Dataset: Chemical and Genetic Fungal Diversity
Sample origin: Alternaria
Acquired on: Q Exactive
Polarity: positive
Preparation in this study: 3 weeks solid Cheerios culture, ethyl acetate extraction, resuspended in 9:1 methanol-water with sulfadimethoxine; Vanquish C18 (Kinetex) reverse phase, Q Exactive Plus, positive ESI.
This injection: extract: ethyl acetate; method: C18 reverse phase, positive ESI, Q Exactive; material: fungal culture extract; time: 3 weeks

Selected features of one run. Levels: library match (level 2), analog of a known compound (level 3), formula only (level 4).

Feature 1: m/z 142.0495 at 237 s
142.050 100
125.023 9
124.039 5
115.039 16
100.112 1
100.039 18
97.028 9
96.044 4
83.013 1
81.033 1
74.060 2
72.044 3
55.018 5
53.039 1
Ion C6H8NO3+, likely [M+H]+ of C6H7NO3; structure open. (p = 0.86).
Candidates for C6H7NO3 [M+H]+, with the chance of each: azepane-2,4,5-trione, O=C1CC(=O)C(=O)CCN1 (6%) | 4-acetyl-3-hydroxy-1,2-dihydropyrrol-5-one, CC(=O)C1=C(O)CNC1=O (4%) | 4-hydroxy-6-oxo-2,3-dihydro-1H-pyridine-5-carbaldehyde, O=CC1=C(O)CCNC1=O (3%) | 3-acetyl-4-hydroxy-1,2-dihydropyrrol-5-one, CC(=O)C1=C(O)C(=O)NC1 (3%) | other (84%)
Peaks: 142.050 = C6H8NO3+ (precursor) | 125.023 = C6H5O3+ | 124.039 = C6H6NO2+ | 115.039 = C5H7O3+ | 100.039 = C4H6NO2+ | 97.028 = C5H5O2+ | 96.044 = C5H6NO+ | 83.013 = C4H3O2+ | 81.033 = C5H5O+ | 72.044 = C3H6NO+ | 55.018 = C3H3O+ | 53.039 = C4H5+

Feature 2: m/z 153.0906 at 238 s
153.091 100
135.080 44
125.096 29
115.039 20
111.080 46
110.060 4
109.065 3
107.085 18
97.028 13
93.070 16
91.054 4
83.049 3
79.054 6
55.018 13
Composition C9H13O2+; not identified further. (p = 1.00).
Peaks: 153.091 = C9H13O2+ (precursor) | 135.080 = C9H11O+ | 125.096 = C8H13O+ | 111.080 = C7H11O+ | 109.065 = C7H9O+ | 107.085 = C8H11+ | 97.028 = C5H5O2+ | 93.070 = C7H9+ | 91.054 = C7H7+ | 83.049 = C5H7O+ | 79.054 = C6H7+ | 55.018 = C3H3O+

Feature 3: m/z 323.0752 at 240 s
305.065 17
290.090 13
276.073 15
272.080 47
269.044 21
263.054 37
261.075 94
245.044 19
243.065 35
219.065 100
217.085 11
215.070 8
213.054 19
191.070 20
Ion C15H15O8+, likely [M+H]+ of C15H14O8; structure open. (p = 0.97).
Candidates for C15H14O8 [M+H]+, with the chance of each: COc1cc(O)c(C(=O)O)c(C2=CC(=O)OC2(C)CC(=O)O)c1 (32%) | COc1cc(O)c2c(c1)C1(CC(=O)O)OC(=O)CC1(C)OC2=O (8%) | COc1cc(O)c2c(c1)C(=CC(=O)O)C(C)(CC(=O)O)OC2=O (6%) | other (54%)
Peaks: 305.065 = C15H13O7+ | 269.044 = C15H9O5+ | 263.054 = C13H11O6+ | 261.075 = C14H13O5+ | 245.044 = C13H9O5+ | 243.065 = C14H11O4+ | 219.065 = C12H11O4+ | 217.085 = C13H13O3+ | 215.070 = C13H11O3+ | 213.054 = C13H9O3+ | 191.070 = C11H11O3+

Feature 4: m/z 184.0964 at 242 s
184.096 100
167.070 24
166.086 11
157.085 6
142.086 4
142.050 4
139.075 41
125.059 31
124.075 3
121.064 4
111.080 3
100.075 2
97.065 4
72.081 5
Ion C9H14NO3+, likely [M+H]+ of C9H13NO3; structure open. (p = 0.93).
Candidates for C9H13NO3 [M+H]+, with the chance of each: 3-Aipta, CC(=O)C1=C(O)C(C(C)C)NC1=O (15%) | other (85%)
Peaks: 184.096 = C9H14NO3+ (precursor) | 167.070 = C9H11O3+ | 166.086 = C9H12NO2+ | 157.085 = C8H13O3+ | 142.086 = C7H12NO2+ | 142.050 = C6H8NO3+ | 139.075 = C8H11O2+ | 125.059 = C7H9O2+ | 124.075 = C7H10NO+ | 121.064 = C8H9O+ | 111.080 = C7H11O+ | 100.075 = C5H10NO+ | 97.065 = C6H9O+ | 72.081 = C4H10N+

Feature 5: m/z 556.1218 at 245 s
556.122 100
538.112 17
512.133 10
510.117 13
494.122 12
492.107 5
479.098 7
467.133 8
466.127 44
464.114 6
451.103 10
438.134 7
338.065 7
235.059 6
Ion C30H22NO10+, likely [M+H]+ of C30H21NO10; structure open. (p = 0.98).
Peaks: 556.122 = C30H22NO10+ (precursor) | 538.112 = C30H20NO9+ | 512.133 = C29H22NO8+ | 510.117 = C29H20NO8+ | 494.122 = C29H20NO7+ | 492.107 = C29H18NO7+ | 479.098 = C28H17NO7+• | 466.127 = C28H20NO6+ | 451.103 = C24H19O9+ | 438.134 = C27H20NO5+ | 338.065 = C18H12NO6+ | 235.059 = C12H11O5+

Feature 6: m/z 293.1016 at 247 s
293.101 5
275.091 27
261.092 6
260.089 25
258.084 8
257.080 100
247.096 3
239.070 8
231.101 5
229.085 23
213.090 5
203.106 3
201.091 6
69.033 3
Formula C15H16O6, ion [M+H]+. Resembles Altenuene (COc1cc(O)c2c(c1)C1=CC(O)C(O)CC1(C)OC2=O) but not peak for peak; possibly an isomer.
Peaks: 293.101 = C15H17O6+ (precursor) | 275.091 = C15H15O5+ | 257.080 = C15H13O4+ | 247.096 = C14H15O4+ | 239.070 = C15H11O3+ | 231.101 = C14H15O3+ | 229.085 = C14H13O3+ | 213.090 = C14H13O2+ | 203.106 = C13H15O2+ | 201.091 = C13H13O2+

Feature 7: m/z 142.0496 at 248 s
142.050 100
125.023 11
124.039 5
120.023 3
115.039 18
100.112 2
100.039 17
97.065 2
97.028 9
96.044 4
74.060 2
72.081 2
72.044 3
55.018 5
Composition C6H8NO3+; not identified further. (p = 0.99).
Peaks: 142.050 = C6H8NO3+ (precursor) | 125.023 = C6H5O3+ | 124.039 = C6H6NO2+ | 115.039 = C5H7O3+ | 100.039 = C4H6NO2+ | 97.028 = C5H5O2+ | 96.044 = C5H6NO+ | 72.044 = C3H6NO+ | 55.018 = C3H3O+

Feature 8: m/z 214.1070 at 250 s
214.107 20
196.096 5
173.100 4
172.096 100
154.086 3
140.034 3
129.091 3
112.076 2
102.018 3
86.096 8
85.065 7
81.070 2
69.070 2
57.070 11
Composition C10H16NO4+; not identified further. (p = 1.00).
Peaks: 214.107 = C10H16NO4+ (precursor) | 196.096 = C10H14NO3+ | 172.096 = C8H14NO3+ | 86.096 = C5H12N+ | 85.065 = C5H9O+ | 57.070 = C4H9+

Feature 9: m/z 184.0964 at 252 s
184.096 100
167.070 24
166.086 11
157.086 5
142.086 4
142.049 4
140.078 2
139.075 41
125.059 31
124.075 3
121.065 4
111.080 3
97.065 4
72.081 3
Ion C9H14NO3+, likely [M+H]+ of C9H13NO3; structure open. (p = 0.93).
Candidates for C9H13NO3 [M+H]+, with the chance of each: 3-Aipta, CC(=O)C1=C(O)C(C(C)C)NC1=O (15%) | other (85%)
Peaks: 184.096 = C9H14NO3+ (precursor) | 167.070 = C9H11O3+ | 166.086 = C9H12NO2+ | 157.086 = C8H13O3+ | 142.086 = C7H12NO2+ | 142.049 = C6H8NO3+ | 139.075 = C8H11O2+ | 125.059 = C7H9O2+ | 124.075 = C7H10NO+ | 121.065 = C8H9O+ | 111.080 = C7H11O+ | 97.065 = C6H9O+ | 72.081 = C4H10N+

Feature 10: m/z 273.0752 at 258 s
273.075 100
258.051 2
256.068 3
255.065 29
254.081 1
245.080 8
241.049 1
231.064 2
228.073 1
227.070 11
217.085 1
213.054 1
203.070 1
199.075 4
Ion C15H13O5+, likely [M+H]+ of C15H12O5; structure open. (p = 0.92).
Candidates for C15H12O5 [M+H]+, with the chance of each: Toralactone, COc1cc(O)c2c(O)c3c(=O)oc(C)cc3cc2c1 (9%) | CC1=Cc2cc3c(c(O)c2C(C)O1)C(=O)C=C(O)C3=O (4%) | alternariol monomethyl ether, COc1cc(O)c2c(=O)oc3cc(O)cc(C)c3c2c1 (3%) | other (84%)
Peaks: 273.075 = C15H13O5+ (precursor) | 255.065 = C15H11O4+ | 245.080 = C14H13O4+ | 231.064 = C13H11O4+ | 227.070 = C14H11O3+ | 217.085 = C13H13O3+ | 203.070 = C12H11O3+ | 199.075 = C13H11O2+

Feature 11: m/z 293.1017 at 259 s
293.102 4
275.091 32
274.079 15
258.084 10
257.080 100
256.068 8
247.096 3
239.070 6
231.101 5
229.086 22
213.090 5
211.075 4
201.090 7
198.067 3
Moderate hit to Altenuene, COc1cc(O)c2c(c1)C1=CC(O)C(O)CC1(C)OC2=O; C15H16O6 as [M+H]+. The formula is firmer than the structure.
Peaks: 293.102 = C15H17O6+ (precursor) | 275.091 = C15H15O5+ | 257.080 = C15H13O4+ | 239.070 = C15H11O3+ | 231.101 = C14H15O3+ | 229.086 = C14H13O3+ | 213.090 = C14H13O2+ | 211.075 = C14H11O2+ | 201.090 = C13H13O2+

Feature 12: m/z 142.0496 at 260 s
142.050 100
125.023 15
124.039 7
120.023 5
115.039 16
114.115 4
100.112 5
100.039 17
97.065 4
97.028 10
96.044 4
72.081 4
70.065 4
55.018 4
Composition C6H8NO3+; not identified further. (p = 0.99).
Peaks: 142.050 = C6H8NO3+ (precursor) | 125.023 = C6H5O3+ | 124.039 = C6H6NO2+ | 115.039 = C5H7O3+ | 100.039 = C4H6NO2+ | 97.028 = C5H5O2+ | 96.044 = C5H6NO+ | 70.065 = C4H8N+ | 55.018 = C3H3O+

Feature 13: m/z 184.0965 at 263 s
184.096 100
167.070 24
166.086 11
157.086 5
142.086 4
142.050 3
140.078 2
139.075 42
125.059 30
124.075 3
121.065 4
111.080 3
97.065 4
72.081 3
Ion C9H14NO3+, likely [M+H]+ of C9H13NO3; structure open. (p = 0.93).
Candidates for C9H13NO3 [M+H]+, with the chance of each: 3-Aipta, CC(=O)C1=C(O)C(C(C)C)NC1=O (15%) | other (85%)
Peaks: 184.096 = C9H14NO3+ (precursor) | 167.070 = C9H11O3+ | 166.086 = C9H12NO2+ | 157.086 = C8H13O3+ | 142.086 = C7H12NO2+ | 142.050 = C6H8NO3+ | 139.075 = C8H11O2+ | 125.059 = C7H9O2+ | 124.075 = C7H10NO+ | 121.065 = C8H9O+ | 111.080 = C7H11O+ | 97.065 = C6H9O+ | 72.081 = C4H10N+

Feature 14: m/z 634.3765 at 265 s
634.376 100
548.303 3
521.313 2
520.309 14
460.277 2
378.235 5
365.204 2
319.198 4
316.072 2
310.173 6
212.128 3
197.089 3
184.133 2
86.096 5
Ion C30H53N5NaO8+, likely [M+Na]+ of C30H53N5O8; structure open. (p = 0.98).
Peaks: 634.376 = C30H53N5NaO8+ (precursor) | 548.303 = C25H43N5NaO7+ | 520.309 = C24H43N5NaO6+ | 460.277 = C23H39N3NaO5+ | 378.235 = C18H33N3NaO4+ | 365.204 = C17H30N2NaO5+ | 319.198 = C16H28N2NaO3+ | 310.173 = C13H25N3NaO4+ | 212.128 = C11H18NO3+ | 197.089 = C7H14N2NaO3+ | 184.133 = C10H18NO2+ | 86.096 = C5H12N+

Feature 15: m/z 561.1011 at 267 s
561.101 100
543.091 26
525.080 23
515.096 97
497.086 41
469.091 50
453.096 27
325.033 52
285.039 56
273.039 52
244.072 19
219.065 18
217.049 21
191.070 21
Ion C29H21O12+, likely [M+H]+ of C29H20O12; structure open. (p = 0.98).
Candidates for C29H20O12 [M+H]+, with the chance of each: Alternarlactone B, COc1cc(O)c2c(c1)C1=CC(=O)C3(O)Oc4c(O)cc5oc(=O)c6c(O)cc(OC)cc6c5c4C3C1(C)OC2=O (11%) | Verrulactone E, COc1cc(O)c2c(c1)C1=CC(=O)C3(O)c4c(OC)cc(O)c5c(=O)oc6cc(O)c(O)c(c6c45)C3C1(C)OC2=O (5%) | other (84%)
Peaks: 561.101 = C29H21O12+ (precursor) | 543.091 = C29H19O11+ | 525.080 = C29H17O10+ | 515.096 = C28H19O10+ | 497.086 = C28H17O9+ | 469.091 = C27H17O8+ | 453.096 = C27H17O7+ | 325.033 = C17H9O7+ | 285.039 = C15H9O6+ | 273.039 = C14H9O6+ | 244.072 = C14H12O4+• | 219.065 = C12H11O4+ | 217.049 = C12H9O4+ | 191.070 = C11H11O3+

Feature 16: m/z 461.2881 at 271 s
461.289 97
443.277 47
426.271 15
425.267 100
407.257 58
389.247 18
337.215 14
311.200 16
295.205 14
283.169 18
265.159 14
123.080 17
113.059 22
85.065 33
Composition C27H41O6+; not identified further. (p = 0.98).
Peaks: 461.289 = C27H41O6+ (precursor) | 443.277 = C27H39O5+ | 425.267 = C27H37O4+ | 407.257 = C27H35O3+ | 389.247 = C27H33O2+ | 311.200 = C21H27O2+ | 295.205 = C21H27O+ | 283.169 = C19H23O2+ | 123.080 = C8H11O+ | 113.059 = C6H9O2+ | 85.065 = C5H9O+

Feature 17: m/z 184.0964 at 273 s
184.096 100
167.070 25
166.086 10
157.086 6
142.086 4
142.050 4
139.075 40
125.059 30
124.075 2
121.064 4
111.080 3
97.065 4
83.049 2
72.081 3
Ion C9H14NO3+, likely [M+H]+ of C9H13NO3; structure open. (p = 0.93).
Candidates for C9H13NO3 [M+H]+, with the chance of each: 3-Aipta, CC(=O)C1=C(O)C(C(C)C)NC1=O (15%) | other (85%)
Peaks: 184.096 = C9H14NO3+ (precursor) | 167.070 = C9H11O3+ | 166.086 = C9H12NO2+ | 157.086 = C8H13O3+ | 142.086 = C7H12NO2+ | 142.050 = C6H8NO3+ | 139.075 = C8H11O2+ | 125.059 = C7H9O2+ | 124.075 = C7H10NO+ | 121.064 = C8H9O+ | 111.080 = C7H11O+ | 97.065 = C6H9O+ | 83.049 = C5H7O+ | 72.081 = C4H10N+

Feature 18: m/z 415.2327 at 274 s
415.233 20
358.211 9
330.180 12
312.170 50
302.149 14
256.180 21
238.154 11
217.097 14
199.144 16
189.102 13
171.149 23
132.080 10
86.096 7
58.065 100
[M+H]+, C22H30N4O4, CC(C)CC1NC(=O)C(C)N(C)C(=O)CNC(=O)C(=Cc2ccccc2)N(C)C1=O, Tentoxin [level 2] Stereochemistry is not determined.
Peaks: 415.233 = C22H31N4O4+ (precursor) | 358.211 = C20H28N3O3+ | 330.180 = C18H24N3O3+ | 312.170 = C18H22N3O2+ | 302.149 = C16H20N3O3+ | 256.180 = C16H22N3+ | 238.154 = C12H20N3O2+ | 217.097 = C12H13N2O2+ | 199.144 = C10H19N2O2+ | 189.102 = C11H13N2O+ | 171.149 = C9H19N2O+ | 132.080 = C9H10N+ | 86.096 = C5H12N+ | 58.065 = C3H8N+

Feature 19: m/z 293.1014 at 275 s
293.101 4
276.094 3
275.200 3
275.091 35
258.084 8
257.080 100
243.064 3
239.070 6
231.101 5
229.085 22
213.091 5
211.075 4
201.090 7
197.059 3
Formula C15H16O6, ion [M+H]+. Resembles Altenuene (COc1cc(O)c2c(c1)C1=CC(O)C(O)CC1(C)OC2=O) but not peak for peak; possibly an isomer.
Peaks: 293.101 = C15H17O6+ (precursor) | 275.091 = C15H15O5+ | 257.080 = C15H13O4+ | 239.070 = C15H11O3+ | 231.101 = C14H15O3+ | 229.085 = C14H13O3+ | 213.091 = C14H13O2+ | 211.075 = C14H11O2+ | 201.090 = C13H13O2+ | 197.059 = C13H9O2+

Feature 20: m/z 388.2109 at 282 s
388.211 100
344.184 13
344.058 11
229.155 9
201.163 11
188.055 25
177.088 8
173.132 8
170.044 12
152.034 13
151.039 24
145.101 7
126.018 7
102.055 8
Ion C22H30NO5+, likely [M+H]+ of C22H29NO5; structure open. (p = 0.92).
Peaks: 388.211 = C22H30NO5+ (precursor) | 344.184 = C20H26NO4+ | 201.163 = C15H21+ | 188.055 = C7H10NO5+ | 173.132 = C13H17+ | 170.044 = C7H8NO4+ | 152.034 = C7H6NO3+ | 151.039 = C8H7O3+ | 145.101 = C11H13+ | 126.018 = C5H4NO3+ | 102.055 = C4H8NO2+

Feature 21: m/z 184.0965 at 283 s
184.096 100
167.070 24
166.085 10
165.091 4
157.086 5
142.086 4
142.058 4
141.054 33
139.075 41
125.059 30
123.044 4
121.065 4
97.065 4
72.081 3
Ion C9H14NO3+, likely [M+H]+ of C9H13NO3; structure open. (p = 0.91).
Candidates for C9H13NO3 [M+H]+, with the chance of each: 3-Aipta, CC(=O)C1=C(O)C(C(C)C)NC1=O (19%) | other (81%)
Peaks: 184.096 = C9H14NO3+ (precursor) | 167.070 = C9H11O3+ | 166.085 = C9H12NO2+ | 157.086 = C8H13O3+ | 142.086 = C7H12NO2+ | 141.054 = C7H9O3+ | 139.075 = C8H11O2+ | 125.059 = C7H9O2+ | 123.044 = C7H7O2+ | 121.065 = C8H9O+ | 97.065 = C6H9O+ | 72.081 = C4H10N+

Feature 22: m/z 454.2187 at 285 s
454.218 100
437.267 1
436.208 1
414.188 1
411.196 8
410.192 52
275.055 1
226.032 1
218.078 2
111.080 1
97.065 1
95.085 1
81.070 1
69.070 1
Ion C24H33NNaO6+, likely [M+Na]+ of C24H33NO6; structure open. (p = 0.95).
Peaks: 454.218 = C24H33NNaO6+ (precursor) | 410.192 = C22H29NNaO5+

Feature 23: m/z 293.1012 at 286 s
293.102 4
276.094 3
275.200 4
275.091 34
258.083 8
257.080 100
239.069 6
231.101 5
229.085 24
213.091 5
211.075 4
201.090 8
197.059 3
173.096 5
C15H16O6, [M+H]+: Altenuene or an isomer (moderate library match). COc1cc(O)c2c(c1)C1=CC(O)C(O)CC1(C)OC2=O.
Peaks: 293.102 = C15H17O6+ (precursor) | 275.091 = C15H15O5+ | 257.080 = C15H13O4+ | 239.069 = C15H11O3+ | 231.101 = C14H15O3+ | 229.085 = C14H13O3+ | 213.091 = C14H13O2+ | 211.075 = C14H11O2+ | 201.090 = C13H13O2+ | 197.059 = C13H9O2+

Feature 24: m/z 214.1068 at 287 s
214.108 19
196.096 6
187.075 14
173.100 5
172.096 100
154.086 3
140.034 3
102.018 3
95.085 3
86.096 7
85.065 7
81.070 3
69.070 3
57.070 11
Composition C10H16NO4+; not identified further. (p = 1.00).
Peaks: 214.108 = C10H16NO4+ (precursor) | 196.096 = C10H14NO3+ | 172.096 = C8H14NO3+ | 86.096 = C5H12N+ | 85.065 = C5H9O+ | 57.070 = C4H9+

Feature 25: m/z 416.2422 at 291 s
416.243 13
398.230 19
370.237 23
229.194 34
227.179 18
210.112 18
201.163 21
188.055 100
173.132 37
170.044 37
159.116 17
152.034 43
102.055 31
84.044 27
Ion C24H34NO5+, likely [M+H]+ of C24H33NO5; structure open. (p = 0.96).
Peaks: 416.243 = C24H34NO5+ (precursor) | 398.230 = C24H32NO4+ | 370.237 = C23H32NO3+ | 229.194 = C17H25+ | 227.179 = C17H23+ | 210.112 = C11H16NO3+ | 201.163 = C15H21+ | 188.055 = C7H10NO5+ | 173.132 = C13H17+ | 170.044 = C7H8NO4+ | 159.116 = C12H15+ | 152.034 = C7H6NO3+ | 102.055 = C4H8NO2+ | 84.044 = C4H6NO+

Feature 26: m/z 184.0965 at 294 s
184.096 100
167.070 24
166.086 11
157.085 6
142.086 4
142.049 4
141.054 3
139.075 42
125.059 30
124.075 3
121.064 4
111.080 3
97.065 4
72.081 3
Ion C9H14NO3+, likely [M+H]+ of C9H13NO3; structure open. (p = 0.92).
Candidates for C9H13NO3 [M+H]+, with the chance of each: 3-Aipta, CC(=O)C1=C(O)C(C(C)C)NC1=O (15%) | other (85%)
Peaks: 184.096 = C9H14NO3+ (precursor) | 167.070 = C9H11O3+ | 166.086 = C9H12NO2+ | 157.085 = C8H13O3+ | 142.086 = C7H12NO2+ | 142.049 = C6H8NO3+ | 141.054 = C7H9O3+ | 139.075 = C8H11O2+ | 125.059 = C7H9O2+ | 124.075 = C7H10NO+ | 121.064 = C8H9O+ | 111.080 = C7H11O+ | 97.065 = C6H9O+ | 72.081 = C4H10N+

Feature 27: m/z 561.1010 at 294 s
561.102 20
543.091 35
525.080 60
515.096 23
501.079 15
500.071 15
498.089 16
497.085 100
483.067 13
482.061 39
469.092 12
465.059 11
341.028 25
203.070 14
Ion C29H21O12+, likely [M+H]+ of C29H20O12; structure open. (p = 0.95).
Peaks: 561.102 = C29H21O12+ (precursor) | 543.091 = C29H19O11+ | 525.080 = C29H17O10+ | 515.096 = C28H19O10+ | 501.079 = C27H17O10+ | 500.071 = C27H16O10+• | 497.085 = C28H17O9+ | 482.061 = C27H14O9+• | 469.092 = C27H17O8+ | 341.028 = C17H9O8+ | 203.070 = C12H11O3+

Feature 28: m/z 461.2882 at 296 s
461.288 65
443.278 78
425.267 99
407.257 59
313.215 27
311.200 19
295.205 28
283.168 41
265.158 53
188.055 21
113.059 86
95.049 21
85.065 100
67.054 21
Composition C27H41O6+; not identified further. (p = 1.00).
Peaks: 461.288 = C27H41O6+ (precursor) | 443.278 = C27H39O5+ | 425.267 = C27H37O4+ | 407.257 = C27H35O3+ | 313.215 = C21H29O2+ | 311.200 = C21H27O2+ | 295.205 = C21H27O+ | 283.168 = C19H23O2+ | 113.059 = C6H9O2+ | 95.049 = C6H7O+ | 85.065 = C5H9O+ | 67.054 = C5H7+

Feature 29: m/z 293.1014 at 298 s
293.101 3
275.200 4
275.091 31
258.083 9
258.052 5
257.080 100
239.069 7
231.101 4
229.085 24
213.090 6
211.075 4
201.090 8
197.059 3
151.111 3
Tentative: Altenuene (C15H16O6, [M+H]+), COc1cc(O)c2c(c1)C1=CC(O)C(O)CC1(C)OC2=O, or a close isomer.
Peaks: 293.101 = C15H17O6+ (precursor) | 275.091 = C15H15O5+ | 257.080 = C15H13O4+ | 239.069 = C15H11O3+ | 231.101 = C14H15O3+ | 229.085 = C14H13O3+ | 213.090 = C14H13O2+ | 211.075 = C14H11O2+ | 201.090 = C13H13O2+ | 197.059 = C13H9O2+

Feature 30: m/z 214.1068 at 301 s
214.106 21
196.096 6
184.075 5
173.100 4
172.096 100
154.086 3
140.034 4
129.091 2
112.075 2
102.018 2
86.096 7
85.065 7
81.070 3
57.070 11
Composition C10H16NO4+; not identified further. (p = 1.00).
Peaks: 214.106 = C10H16NO4+ (precursor) | 196.096 = C10H14NO3+ | 172.096 = C8H14NO3+ | 140.034 = C6H6NO3+ | 86.096 = C5H12N+ | 85.065 = C5H9O+ | 57.070 = C4H9+

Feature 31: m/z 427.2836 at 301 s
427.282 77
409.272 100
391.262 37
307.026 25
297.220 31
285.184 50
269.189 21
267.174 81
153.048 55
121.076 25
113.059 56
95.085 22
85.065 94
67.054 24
Composition C27H39O4+; not identified further. Likely class: Steroids and steroid derivatives. (p = 0.99).
Peaks: 427.282 = C27H39O4+ (precursor) | 409.272 = C27H37O3+ | 391.262 = C27H35O2+ | 297.220 = C21H29O+ | 285.184 = C19H25O2+ | 269.189 = C19H25O+ | 267.174 = C19H23O+ | 113.059 = C6H9O2+ | 95.085 = C7H11+ | 85.065 = C5H9O+ | 67.054 = C5H7+

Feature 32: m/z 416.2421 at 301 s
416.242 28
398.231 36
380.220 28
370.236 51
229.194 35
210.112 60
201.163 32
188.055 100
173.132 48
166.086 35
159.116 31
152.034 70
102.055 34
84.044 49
Ion C24H34NO5+, likely [M+H]+ of C24H33NO5; structure open. (p = 0.99).
Peaks: 416.242 = C24H34NO5+ (precursor) | 398.231 = C24H32NO4+ | 380.220 = C24H30NO3+ | 370.236 = C23H32NO3+ | 229.194 = C17H25+ | 210.112 = C11H16NO3+ | 201.163 = C15H21+ | 188.055 = C7H10NO5+ | 173.132 = C13H17+ | 166.086 = C9H12NO2+ | 159.116 = C12H15+ | 152.034 = C7H6NO3+ | 102.055 = C4H8NO2+ | 84.044 = C4H6NO+

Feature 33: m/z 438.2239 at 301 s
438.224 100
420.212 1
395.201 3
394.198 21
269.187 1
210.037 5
Ion C24H33NNaO5+, likely [M+Na]+ of C24H33NO5; structure open. (p = 0.96).
Peaks: 438.224 = C24H33NNaO5+ (precursor) | 394.198 = C22H29NNaO4+ | 210.037 = C7H9NNaO5+
